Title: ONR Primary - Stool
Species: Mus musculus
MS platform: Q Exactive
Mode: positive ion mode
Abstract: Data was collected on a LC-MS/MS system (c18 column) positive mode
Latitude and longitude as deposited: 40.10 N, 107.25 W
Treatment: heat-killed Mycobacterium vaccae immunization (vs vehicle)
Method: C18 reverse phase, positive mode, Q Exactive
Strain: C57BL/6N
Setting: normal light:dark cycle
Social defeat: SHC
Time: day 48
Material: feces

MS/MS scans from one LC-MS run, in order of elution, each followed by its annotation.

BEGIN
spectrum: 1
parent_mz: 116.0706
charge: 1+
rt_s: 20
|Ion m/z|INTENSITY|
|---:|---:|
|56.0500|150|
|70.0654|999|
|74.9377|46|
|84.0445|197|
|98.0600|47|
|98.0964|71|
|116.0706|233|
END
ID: Composition C5H10NO2+; not identified further. Likely class: Carboxylic acids and derivatives.
Peak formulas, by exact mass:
- 116.0706 = C5H10NO2+ (precursor)
- 98.0600 = C5H8NO+ loss of H2O
- 84.0445 = C4H6NO+ loss of CH4O
- 70.0654 = C4H8N+ loss of CH2O2
- 56.0500 = C3H6N+ loss of C2H4O2

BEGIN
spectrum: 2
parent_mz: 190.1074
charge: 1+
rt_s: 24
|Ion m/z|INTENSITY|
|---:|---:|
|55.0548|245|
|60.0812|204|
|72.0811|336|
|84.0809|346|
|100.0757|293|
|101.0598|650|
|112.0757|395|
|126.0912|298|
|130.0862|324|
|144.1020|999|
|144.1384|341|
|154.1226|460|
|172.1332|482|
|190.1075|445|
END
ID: Composition C8H16NO4+; not identified further.
Peak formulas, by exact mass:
- 190.1075 = C8H16NO4+ (precursor)
- 144.1020 = C7H14NO2+ loss of CH2O2
- 130.0862 = C6H12NO2+ loss of C2H4O2
- 126.0912 = C7H12NO+ loss of CH2O2 + H2O
- 112.0757 = C6H10NO+ loss of C2H6O3
- 101.0598 = C5H9O2+ loss of C3H7NO2
- 100.0757 = C5H10NO+ loss of C3H6O3
- 84.0809 = C5H10N+
- 72.0811 = C4H10N+
- 60.0812 = C3H10N+
- 55.0548 = C4H7+

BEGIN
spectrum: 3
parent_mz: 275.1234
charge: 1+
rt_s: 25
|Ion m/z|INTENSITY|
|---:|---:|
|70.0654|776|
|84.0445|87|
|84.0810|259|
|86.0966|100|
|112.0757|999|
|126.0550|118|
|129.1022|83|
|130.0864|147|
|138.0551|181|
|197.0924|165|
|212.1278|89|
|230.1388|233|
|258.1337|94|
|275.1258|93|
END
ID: Likely formula C11H18N2O6 ([M+H]+, ion C11H19N2O6+). Likely class: Carboxylic acids and derivatives.
Structure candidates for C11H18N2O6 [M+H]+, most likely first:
- CC(=O)NCCCC(NC(=O)CCC(=O)O)C(=O)O (in silico), p=0.11
- CC(=O)NC(CCCNC(=O)CCC(=O)O)C(=O)O (in silico), p=0.06
- other, p=0.83
Peak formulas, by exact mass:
- 275.1258 = C11H19N2O6+ (precursor)
- 197.0924 = C9H13N2O3+ loss of C2H6O3
- 138.0551 = C7H8NO2+
- 130.0864 = C6H12NO2+
- 129.1022 = C6H13N2O+
- 126.0550 = C6H8NO2+
- 112.0757 = C6H10NO+
- 86.0966 = C5H12N+
- 84.0810 = C5H10N+
- 84.0445 = C4H6NO+
- 70.0654 = C4H8N+

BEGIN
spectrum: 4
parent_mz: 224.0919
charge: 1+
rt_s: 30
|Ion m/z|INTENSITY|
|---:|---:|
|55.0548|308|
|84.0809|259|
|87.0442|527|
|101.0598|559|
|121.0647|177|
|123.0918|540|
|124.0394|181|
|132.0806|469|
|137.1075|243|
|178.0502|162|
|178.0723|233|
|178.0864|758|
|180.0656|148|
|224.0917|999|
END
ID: Composition C11H14NO4+; not identified further.
Peak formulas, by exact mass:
- 224.0917 = C11H14NO4+ (precursor)
- 180.0656 = C9H10NO3+ loss of C2H4O
- 178.0864 = C10H12NO2+ loss of CH2O2
- 178.0502 = C9H8NO3+ loss of C2H6O
- 132.0806 = C9H10N+ loss of C2H4O4
- 124.0394 = C6H6NO2+
- 121.0647 = C8H9O+
- 101.0598 = C5H9O2+
- 87.0442 = C4H7O2+
- 84.0809 = C5H10N+
- 55.0548 = C4H7+

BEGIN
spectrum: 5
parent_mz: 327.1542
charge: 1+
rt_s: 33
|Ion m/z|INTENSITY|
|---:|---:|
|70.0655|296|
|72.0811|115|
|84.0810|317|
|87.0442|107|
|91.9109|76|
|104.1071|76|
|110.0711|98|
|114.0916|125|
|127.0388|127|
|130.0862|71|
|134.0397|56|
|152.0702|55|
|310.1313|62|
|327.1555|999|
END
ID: Ion C15H23N2O6+; neutral C15H22N2O6, RDBE 6; structure open.
Peak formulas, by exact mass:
- 327.1555 = C15H23N2O6+ (precursor)
- 152.0702 = C8H10NO2+
- 130.0862 = C6H12NO2+
- 127.0388 = C6H7O3+
- 114.0916 = C6H12NO+
- 104.1071 = C5H14NO+
- 87.0442 = C4H7O2+
- 84.0810 = C5H10N+
- 72.0811 = C4H10N+
- 70.0655 = C4H8N+

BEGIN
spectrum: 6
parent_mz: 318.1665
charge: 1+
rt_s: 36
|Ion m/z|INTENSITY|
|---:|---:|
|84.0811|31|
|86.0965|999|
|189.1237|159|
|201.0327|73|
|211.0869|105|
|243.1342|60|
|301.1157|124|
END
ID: Likely formula C13H23N3O6 ([M+H]+, ion C13H24N3O6+).
Structure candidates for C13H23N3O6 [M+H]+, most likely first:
- gamma-Glu-Leu-Gly, CC(C)CC(NC(=O)CCC(N)C(=O)O)C(=O)NCC(=O)O, p=0.16
- other, p=0.84
Peak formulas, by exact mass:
- 243.1342 = C11H19N2O4+ loss of C2H5NO2
- 189.1237 = C8H17N2O3+
- 86.0965 = C5H12N+

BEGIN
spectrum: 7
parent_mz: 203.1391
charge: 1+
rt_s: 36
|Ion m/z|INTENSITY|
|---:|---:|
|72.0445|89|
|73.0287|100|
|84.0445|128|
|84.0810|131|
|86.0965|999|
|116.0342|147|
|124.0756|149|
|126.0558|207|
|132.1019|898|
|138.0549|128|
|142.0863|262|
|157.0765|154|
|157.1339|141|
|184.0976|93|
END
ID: Likely formula C9H18N2O3 ([M+H]+, ion C9H19N2O3+).
Peak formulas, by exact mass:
- 157.1339 = C8H17N2O+ loss of CH2O2
- 142.0863 = C7H12NO2+ loss of C2H7NO
- 132.1019 = C6H14NO2+ loss of C3H5NO
- 126.0558 = C6H8NO2+ loss of C3H11NO
- 124.0756 = C7H10NO+ loss of C2H9NO2
- 116.0342 = C4H6NO3+ loss of C5H13N
- 86.0965 = C5H12N+
- 84.0810 = C5H10N+
- 84.0445 = C4H6NO+
- 73.0287 = C3H5O2+
- 72.0445 = C3H6NO+

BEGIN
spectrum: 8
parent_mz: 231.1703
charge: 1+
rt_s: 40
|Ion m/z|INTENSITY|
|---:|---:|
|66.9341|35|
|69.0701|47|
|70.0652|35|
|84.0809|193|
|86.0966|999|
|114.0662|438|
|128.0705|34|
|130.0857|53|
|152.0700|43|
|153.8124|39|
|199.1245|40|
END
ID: Likely formula C11H22N2O3 ([M+H]+, ion C11H23N2O3+).
Peak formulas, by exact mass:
- 130.0857 = C6H12NO2+
- 86.0966 = C5H12N+
- 84.0809 = C5H10N+
- 69.0701 = C5H9+
